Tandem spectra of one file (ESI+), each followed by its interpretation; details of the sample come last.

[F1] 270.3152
57.0704; 35 (C4H9+)
71.0859; 29 (C5H11+)
82.9450; 1
83.0858; 1
85.1013; 19 (C6H13+)
270.3154; 100 (C18H40N+ (precursor))
Annotation?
Composition C18H40N+; not identified further. Likely class: Organonitrogen compounds. Estimated probability 1.00. RT = 5.2 min

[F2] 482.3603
57.0704; 5 (C4H9+)
60.0812; 3 (C3H10N+)
71.0859; 4 (C5H11+)
86.0966; 9 (C5H12N+)
89.0598; 16
104.1070; 100 (C5H14NO+)
124.9999; 5 (C2H6O4P+)
133.0860; 8
184.0734; 13 (C5H15NO4P+)
482.3608; 14 (C24H53NO6P+ (precursor))
Annotation?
Lipid LPC O-16:0 (C24H52NO6P, [M+H]+), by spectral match. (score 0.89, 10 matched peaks). RT = 5.2 min

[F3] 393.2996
57.0704; 45 (C4H9+)
71.0859; 31 (C5H11+)
89.0598; 74
133.0859; 44
149.0238; 26 (C8H5O3+)
177.1279; 32 (C12H17O+)
195.1228; 65
361.2744; 42 (C23H37O3+ (CH4O lost))
375.2892; 100 (C24H39O3+ (H2O lost))
393.3000; 27 (C24H41O4+ (precursor))
Identity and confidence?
Composition C24H41O4+; not identified further. Estimated probability 0.98. RT = 5.2 min

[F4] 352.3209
67.0546; 58 (C5H7+)
69.0703; 40 (C5H9+)
81.0701; 99 (C6H9+)
83.0857; 41 (C6H11+)
95.0856; 100 (C7H11+)
109.1013; 56 (C8H13+)
121.1012; 43 (C9H13+)
123.1169; 37 (C9H15+)
317.2825; 39 (C22H37O+ (H2O + NH3 lost))
335.2941; 91 (C22H39O2+ (NH3 lost))
Identity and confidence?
Composition C22H42NO2+; not identified further. Estimated probability 1.00. RT = 5.2 min

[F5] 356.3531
57.0704; 26 (C4H9+)
69.0703; 42 (C5H9+)
71.0858; 21 (C5H11+)
81.0701; 23 (C6H9+)
83.0858; 48 (C6H11+)
95.0856; 30 (C7H11+)
97.1013; 36 (C7H13+)
109.1014; 19 (C8H13+)
321.3150; 32 (C22H41O+ (H2O + NH3 lost))
338.3416; 100 (C22H44NO+ (H2O lost))
What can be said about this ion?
Likely formula C22H45NO2 ([M+H]+, ion C22H46NO2+). Likely class: Fatty Acyls. Estimated probability 0.93. RT = 5.3 min

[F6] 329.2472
81.0700; 22 (C6H9+)
93.0699; 22 (C7H9+)
95.0855; 19 (C7H11+)
107.0856; 18 (C8H11+)
119.0856; 21 (C9H11+)
121.1012; 23 (C9H13+)
133.1013; 21 (C10H13+)
147.1169; 17 (C11H15+)
161.1327; 19 (C12H17+)
329.2475; 100 (C22H33O2+ (precursor))
What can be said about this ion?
Composition C22H33O2+; not identified further. Likely class: Fatty Acyls. Estimated probability 1.00. RT = 5.3 min

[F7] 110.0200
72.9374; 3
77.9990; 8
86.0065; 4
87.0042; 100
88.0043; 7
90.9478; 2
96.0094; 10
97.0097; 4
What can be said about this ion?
Not annotated. RT = 5.4 min

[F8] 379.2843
69.0702; 31 (C5H9+)
93.0700; 11 (C7H9+)
101.0961; 15 (C6H13O+)
107.0856; 17 (C8H11+)
135.0808; 16 (C9H11O+)
177.1277; 15 (C12H17O+)
209.1533; 19 (C13H21O2+)
347.2586; 100 (C22H35O3+ (CH4O lost))
348.2616; 12
379.2845; 22 (C23H39O4+ (precursor))
Identity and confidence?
Composition C23H39O4+; not identified further. Estimated probability 0.99. RT = 5.4 min

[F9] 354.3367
57.0704; 56 (C4H9+)
67.0546; 37 (C5H7+)
69.0703; 76 (C5H9+)
71.0859; 51 (C5H11+)
81.0701; 70 (C6H9+)
83.0857; 99 (C6H11+)
95.0857; 76 (C7H11+)
97.1013; 100 (C7H13+)
109.1013; 79 (C8H13+)
111.1169; 66 (C8H15+)
Annotation?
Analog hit: FA 22:1 amide | [M+H]+ | delta +15.9949 | +O. So [M+H]+ of C22H43NO2. Reads as an extra oxygen (hydroxylated or oxidized form). The formula is firmer than the structure. RT = 5.4 min

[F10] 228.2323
55.0547; 9 (C4H7+)
57.0703; 6 (C4H9+)
69.0703; 14 (C5H9+)
70.0655; 11 (C4H8N+)
83.0856; 10 (C6H11+)
84.0809; 15 (C5H10N+)
95.0857; 4 (C7H11+)
97.1012; 7 (C7H13+)
210.2223; 3 (C14H28N+ (H2O lost))
228.2324; 100 (C14H30NO+ (precursor))
Best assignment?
Composition C14H30NO+; not identified further. Estimated probability 1.00. RT = 5.4 min

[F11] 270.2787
57.0703; 13 (C4H9+)
69.0701; 7 (C5H9+)
70.0655; 5 (C4H8N+)
71.0858; 9 (C5H11+)
83.0856; 5 (C6H11+)
84.0809; 6 (C5H10N+)
85.1017; 4
228.2323; 91 (C14H30NO+ (C3H6 lost))
229.2358; 31
270.2803; 100 (C17H36NO+ (precursor))
What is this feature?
Likely formula C17H35NO ([M+H]+, ion C17H36NO+). Estimated probability 0.97. RT = 5.4 min

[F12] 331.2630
67.0546; 24 (C5H7+)
81.0701; 31 (C6H9+)
95.0856; 33 (C7H11+)
107.0855; 23 (C8H11+)
109.1011; 24 (C8H13+)
119.0857; 24 (C9H11+)
121.1013; 27 (C9H13+)
133.1013; 26 (C10H13+)
161.1325; 25 (C12H17+)
331.2628; 100 (C22H35O2+ (precursor))
Identity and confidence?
Composition C22H35O2+; not identified further. Likely class: Fatty Acyls. Estimated probability 1.00. RT = 5.4 min

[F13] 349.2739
69.0702; 4 (C5H9+)
81.0700; 4 (C6H9+)
95.0856; 4 (C7H11+)
107.0855; 3 (C8H11+)
109.0649; 3 (C7H9O+)
123.0805; 31 (C8H11O+)
179.1431; 26 (C12H19O+)
293.2107; 21 (C18H29O3+ (C4H8 lost))
331.2630; 5 (C22H35O2+ (H2O lost))
349.2741; 100 (C22H37O3+ (precursor))
Annotation?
Composition C22H37O3+; not identified further. Estimated probability 1.00. RT = 5.4 min

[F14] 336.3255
67.0546; 53 (C5H7+)
69.0703; 67 (C5H9+)
81.0701; 91 (C6H9+)
83.0856; 68 (C6H11+)
95.0856; 100 (C7H11+)
97.1012; 49 (C7H13+)
109.1012; 73 (C8H13+)
121.1012; 41 (C9H13+)
301.2885; 40 (C22H37+ (H2O + NH3 lost))
319.2991; 67 (C22H39O+ (NH3 lost))
What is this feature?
Likely formula C22H41NO ([M+H]+, ion C22H42NO+). Estimated probability 0.93. RT = 5.4 min

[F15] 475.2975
57.0704; 19 (C4H9+)
251.0468; 82 (C12H12O4P+)
252.0503; 4
307.1088; 69 (C16H20O4P+)
308.1129; 6
363.1724; 100 (C20H28O4P+)
364.1753; 9
419.2346; 16 (C24H36O4P+ (C4H8 lost))
What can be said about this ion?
Likely formula C28H43O4P ([M+H]+, ion C28H44O4P+). Estimated probability 0.90. RT = 5.5 min.
Ranked candidates for C28H43O4P [M+H]+: bis(2,4-ditert-butylphenyl) hydrogen phosphate, CC(C)(C)c1ccc(OP(=O)(O)Oc2ccc(C(C)(C)C)cc2C(C)(C)C)c(C(C)(C)C)c1: 30%; bis(2,6-ditert-butylphenyl) hydrogen phosphate, CC(C)(C)c1cccc(C(C)(C)C)c1OP(=O)(O)Oc1c(C(C)(C)C)cccc1C(C)(C)C: 7%; CC(C)(C)CC(C)(C)c1ccc(OP(=O)(O)Oc2ccc(C(C)(C)CC(C)(C)C)cc2)cc1: 4%; bis(3,5-ditert-butylphenyl) hydrogen phosphate, CC(C)(C)c1cc(OP(=O)(O)Oc2cc(C(C)(C)C)cc(C(C)(C)C)c2)cc(C(C)(C)C)c1: 3%; something else: 56%

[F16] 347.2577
89.0598; 11
135.0806; 39 (C9H11O+)
161.0963; 8 (C11H13O+)
175.1119; 73 (C12H15O+)
176.1153; 17
177.1277; 31 (C12H17O+)
191.1435; 8 (C13H19O+)
231.1743; 20 (C16H23O+)
289.1790; 9 (C18H25O3+ (C4H10 lost))
347.2578; 100 (C22H35O3+ (precursor))
What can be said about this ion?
Composition C22H35O3+; not identified further. Estimated probability 0.99. RT = 5.5 min

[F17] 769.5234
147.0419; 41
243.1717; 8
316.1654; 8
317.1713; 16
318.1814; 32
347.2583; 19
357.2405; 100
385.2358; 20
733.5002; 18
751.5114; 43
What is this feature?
Not annotated. RT = 5.5 min

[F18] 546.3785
57.0704; 33 (C4H9+)
72.0812; 2
177.1274; 2
343.2635; 15 (C23H35O2+)
347.2585; 9 (C22H35O3+)
348.2619; 3
385.2743; 100 (C25H37O3+)
386.2772; 13
469.3329; 4 (C30H45O4+ (C2H7NO2 lost))
Annotation?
Likely formula C32H48O6 ([M+NH4]+, ion C32H52NO6+). Estimated probability 0.91. RT = 5.6 min

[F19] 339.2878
57.0706; 8 (C4H9+)
69.0702; 12 (C5H9+)
71.0861; 6 (C5H11+)
73.0291; 7 (C3H5O2+)
81.0704; 9 (C6H9+)
83.0859; 9 (C6H11+)
95.0860; 9 (C7H11+)
97.1018; 7 (C7H13+)
109.1017; 8 (C8H13+)
339.2893; 100 (C21H39O3+ (precursor))
Identity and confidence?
Composition C21H39O3+; not identified further. Estimated probability 1.00. RT = 5.6 min

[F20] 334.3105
67.0546; 53 (C5H7+)
81.0702; 87 (C6H9+)
93.0699; 30 (C7H9+)
95.0856; 100 (C7H11+)
107.0856; 33 (C8H11+)
109.1013; 81 (C8H13+)
121.1016; 53 (C9H13+)
123.1169; 41 (C9H15+)
135.1171; 41 (C10H15+)
317.2832; 63 (C22H37O+ (NH3 lost))
What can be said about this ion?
Composition C22H40NO+; not identified further. Estimated probability 1.00. RT = 5.6 min

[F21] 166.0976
59.0609; 3
83.0606; 8 (C4H7N2+ (C4H5NO lost))
84.0446; 7 (C4H6NO+ (C4H6N2 lost))
124.0871; 100 (C6H10N3+ (C2H2O lost))
125.0711; 10 (C6H9N2O+ (C2H3N lost))
125.0823; 8
125.0907; 3
148.0870; 9 (C8H10N3+ (H2O lost))
149.0714; 6 (C8H9N2O+ (NH3 lost))
166.0978; 46 (C8H12N3O+ (precursor))
Annotation?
Composition C8H12N3O+; not identified further. Estimated probability 0.99. RT = 5.8 min

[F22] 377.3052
57.0704; 4 (C4H9+)
81.0702; 4 (C6H9+)
95.0856; 5 (C7H11+)
109.0651; 4 (C7H9O+)
123.0806; 17 (C8H11O+)
179.1432; 84 (C12H19O+)
180.1465; 4
321.2427; 7 (C20H33O3+ (C4H8 lost))
359.2956; 5 (C24H39O2+ (H2O lost))
377.3057; 100 (C24H41O3+ (precursor))
Best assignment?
Tentative composition C24H41O3+. Estimated probability 0.84. RT = 5.8 min

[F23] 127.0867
59.0609; 74 (C2H7N2+ (C4H4O lost))
68.0498; 23 (C4H6N+ (C2H5NO lost))
69.0338; 25 (C4H5O+ (C2H6N2 lost))
82.0653; 15 (C5H8N+ (CH3NO lost))
85.0398; 75 (C3H5N2O+ (C3H6 lost))
85.0762; 56 (C4H9N2+ (C2H2O lost))
86.0603; 18 (C4H8NO+ (C2H3N lost))
99.0918; 23 (C5H11N2+ (CO lost))
110.0602; 13 (C6H8NO+ (NH3 lost))
127.0867; 100 (C6H11N2O+ (precursor))
Which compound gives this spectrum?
Likely formula C6H10N2O ([M+H]+, ion C6H11N2O+). Estimated probability 0.91. RT = 5.8 min.
Ranked candidates for C6H10N2O [M+H]+: 2,4-dimethyl-4,5-dihydro-1H-pyrimidin-6-one, CC1=NC(C)CC(=O)N1: 27%; 2-methyl-1,4,5,6-tetrahydro-1,3-diazepin-7-one, CC1=NCCCC(=O)N1: 6%; something else: 67%

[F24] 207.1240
80.9480; 7
83.0605; 18 (C4H7N2+)
115.9641; 13
124.0871; 31 (C6H10N3+ (C4H5NO lost))
148.0870; 32 (C8H10N3+ (C2H5NO lost))
149.0711; 16 (C8H9N2O+ (C2H6N2 lost))
165.1137; 100 (C8H13N4+ (C2H2O lost))
166.0976; 40 (C8H12N3O+ (C2H3N lost))
190.0974; 13 (C10H12N3O+ (NH3 lost))
207.1250; 36 (C10H15N4O+ (precursor))
Annotation?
Composition C10H15N4O+; not identified further. Estimated probability 0.95. RT = 5.8 min

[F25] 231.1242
82.0652; 4 (C5H8N+)
83.0604; 4 (C4H7N2+)
107.0604; 8 (C6H7N2+)
125.0710; 3 (C6H9N2O+)
148.0869; 18 (C8H10N3+ (C4H5NO lost))
149.0713; 12 (C8H9N2O+ (C4H6N2 lost))
150.0662; 8 (C7H8N3O+ (C5H7N lost))
189.1134; 12 (C10H13N4+ (C2H2O lost))
190.0978; 11 (C10H12N3O+ (C2H3N lost))
231.1240; 100 (C12H15N4O+ (precursor))
Best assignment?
Composition C12H15N4O+; not identified further. Estimated probability 1.00. RT = 5.9 min

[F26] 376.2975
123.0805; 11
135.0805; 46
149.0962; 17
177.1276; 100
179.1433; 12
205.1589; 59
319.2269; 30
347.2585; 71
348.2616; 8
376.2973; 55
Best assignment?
Unknown. RT = 6.0 min

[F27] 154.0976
59.0608; 9 (C2H7N2+ (C5H5NO lost))
67.0159; 42
70.0654; 10 (C4H8N+ (C3H4N2O lost))
109.0759; 13 (C6H9N2+ (CH3NO lost))
112.0757; 8 (C6H10NO+ (CH2N2 lost))
112.0872; 16 (C5H10N3+ (C2H2O lost))
113.0708; 9 (C5H9N2O+ (C2H3N lost))
113.9636; 9
126.0663; 94 (C5H8N3O+ (C2H4 lost))
154.0974; 100 (C7H12N3O+ (precursor))
What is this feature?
Likely formula C7H11N3O ([M+H]+, ion C7H12N3O+). Estimated probability 0.83. RT = 6.0 min.
Ranked candidates for C7H11N3O [M+H]+: N-Acetylhistamine, CC(=O)NCCc1c[nH]cn1: 22%; something else: 78%

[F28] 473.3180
57.0704; 5 (C4H9+)
249.0674; 19 (C13H14O3P+)
305.1298; 36 (C17H22O3P+)
306.1331; 4
361.1931; 100 (C21H30O3P+)
362.1966; 10
417.2558; 34 (C25H38O3P+ (C4H8 lost))
418.2571; 4
473.3196; 6 (C29H46O3P+ (precursor))
What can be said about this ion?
Likely formula C29H45O3P ([M+H]+, ion C29H46O3P+). Estimated probability 0.94. RT = 6.1 min.
Ranked candidates for C29H45O3P [M+H]+: CC(C)(C)c1ccc(OP(C)(=O)Oc2ccc(C(C)(C)C)cc2C(C)(C)C)c(C(C)(C)C)c1: 25%; bis(2,4-ditert-butylphenyl) methyl phosphite, COP(Oc1ccc(C(C)(C)C)cc1C(C)(C)C)Oc1ccc(C(C)(C)C)cc1C(C)(C)C: 14%; Cc1cc(C(C)(C)C)c(OP(O)Oc2ccc(C(C)(C)C)cc2C(C)(C)C)c(C(C)(C)C)c1: 11%; something else: 50%

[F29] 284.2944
55.0548; 7 (C4H7+)
57.0704; 6 (C4H9+)
69.0702; 8 (C5H9+)
70.0654; 8 (C4H8N+)
71.0859; 3 (C5H11+)
83.0857; 6 (C6H11+)
84.0809; 13 (C5H10N+)
97.1012; 5 (C7H13+)
266.2837; 3 (C18H36N+ (H2O lost))
284.2949; 100 (C18H38NO+ (precursor))
Which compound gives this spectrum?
Likely formula C18H37NO ([M+H]+, ion C18H38NO+). Estimated probability 0.90. RT = 6.1 min.
Ranked candidates for C18H37NO [M+H]+: N-octadecylidenehydroxylamine, CCCCCCCCCCCCCCCCCC=NO: 18%; something else: 82%

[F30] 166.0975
83.0605; 5 (C4H7N2+ (C4H5NO lost))
84.0446; 25 (C4H6NO+ (C4H6N2 lost))
124.0871; 100 (C6H10N3+ (C2H2O lost))
125.0711; 12 (C6H9N2O+ (C2H3N lost))
125.0823; 8
125.0906; 3
126.0662; 3
148.0869; 9 (C8H10N3+ (H2O lost))
149.0713; 12 (C8H9N2O+ (NH3 lost))
166.0978; 73 (C8H12N3O+ (precursor))
Identity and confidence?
Composition C8H12N3O+; not identified further. Estimated probability 1.00. RT = 6.1 min

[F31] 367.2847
71.0860; 14 (C5H11+)
95.0857; 11 (C7H11+)
99.0806; 16 (C6H11O+)
179.1432; 40 (C12H19O+)
251.2003; 10 (C16H27O2+)
293.2112; 16 (C18H29O3+ (C4H10O lost))
303.2687; 14 (C21H35O+ (CH2O2 + H2O lost))
331.2634; 45 (C22H35O2+ (2 H2O lost))
349.2740; 100 (C22H37O3+ (H2O lost))
350.2755; 11
Best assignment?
Likely formula C22H38O4 ([M+H]+, ion C22H39O4+). Estimated probability 0.93. RT = 6.2 min

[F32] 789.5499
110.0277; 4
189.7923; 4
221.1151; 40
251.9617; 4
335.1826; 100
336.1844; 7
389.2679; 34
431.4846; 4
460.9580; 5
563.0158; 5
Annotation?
Unassigned. RT = 6.2 min

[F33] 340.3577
57.0704; 2 (C4H9+)
71.0495; 1 (C4H7O+)
71.0858; 2 (C5H11+)
88.0758; 18 (C4H10NO+)
340.3579; 100 (C22H46NO+ (precursor))
Annotation?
Likely formula C22H45NO ([M+H]+, ion C22H46NO+). Estimated probability 0.99. RT = 6.2 min.
Ranked candidates for C22H45NO [M+H]+: N-octadecylbutanamide, CCCCCCCCCCCCCCCCCCNC(=O)CCC: 47%; 2-methyl-N-octadecylpropanamide, CCCCCCCCCCCCCCCCCCNC(=O)C(C)C: 4%; something else: 49%

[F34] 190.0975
66.0343; 16 (C4H4N+)
84.0446; 21 (C4H6NO+)
107.0605; 49 (C6H7N2+ (C4H5NO lost))
122.9646; 4
123.9725; 9
125.0711; 56 (C6H9N2O+ (C4H3N lost))
130.9772; 3
148.0873; 17 (C8H10N3+ (C2H2O lost))
149.0707; 4 (C8H9N2O+ (C2H3N lost))
190.0973; 100 (C10H12N3O+ (precursor))
What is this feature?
Composition C10H12N3O+; not identified further. Estimated probability 1.00. RT = 6.3 min

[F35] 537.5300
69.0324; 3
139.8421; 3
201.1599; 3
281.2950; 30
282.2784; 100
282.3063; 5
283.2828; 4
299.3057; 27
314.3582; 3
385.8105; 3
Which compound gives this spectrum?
No annotation. RT = 6.4 min

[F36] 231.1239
83.0606; 7 (C4H7N2+)
107.0604; 14 (C6H7N2+)
121.9727; 10
123.9726; 9
148.0873; 10 (C8H10N3+ (C4H5NO lost))
149.0710; 6 (C8H9N2O+ (C4H6N2 lost))
150.0663; 19 (C7H8N3O+ (C5H7N lost))
165.9626; 7
167.9629; 7
231.1243; 100 (C12H15N4O+ (precursor))
What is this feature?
Likely formula C12H14N4O ([M+H]+, ion C12H15N4O+). Estimated probability 0.95. RT = 6.4 min.
Ranked candidates for C12H14N4O [M+H]+: Cc1cc(-n2c(C)nc(C)cc2=O)nc(C)n1 (in silico): 6%; Cc1cc(N2N=C(C3CC3)CC2=O)nc(C)n1: 4%; something else: 90%

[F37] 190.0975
66.0343; 11 (C4H4N+)
84.0445; 26 (C4H6NO+)
104.0083; 15
107.0605; 50 (C6H7N2+ (C4H5NO lost))
120.9650; 7
121.9728; 9
123.9723; 18
125.0711; 44 (C6H9N2O+ (C4H3N lost))
148.0869; 11 (C8H10N3+ (C2H2O lost))
190.0974; 100 (C10H12N3O+ (precursor))
What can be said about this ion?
Likely formula C10H11N3O ([M+H]+, ion C10H12N3O+). Estimated probability 0.91. RT = 6.8 min.
Ranked candidates for C10H11N3O [M+H]+: Cc1cc(C)n2c(=O)cc(C)nc2n1 (in silico): 20%; something else: 80%

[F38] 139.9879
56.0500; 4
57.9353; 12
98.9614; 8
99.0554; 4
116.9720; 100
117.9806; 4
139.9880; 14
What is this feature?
No annotation. RT = 6.9 min

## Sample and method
Source given for the study: environmental samples
Acquired on: Q Exactive
Preparation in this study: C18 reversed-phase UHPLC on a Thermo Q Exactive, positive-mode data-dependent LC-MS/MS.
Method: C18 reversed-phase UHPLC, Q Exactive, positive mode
Study: EMP 500 Metabolomics
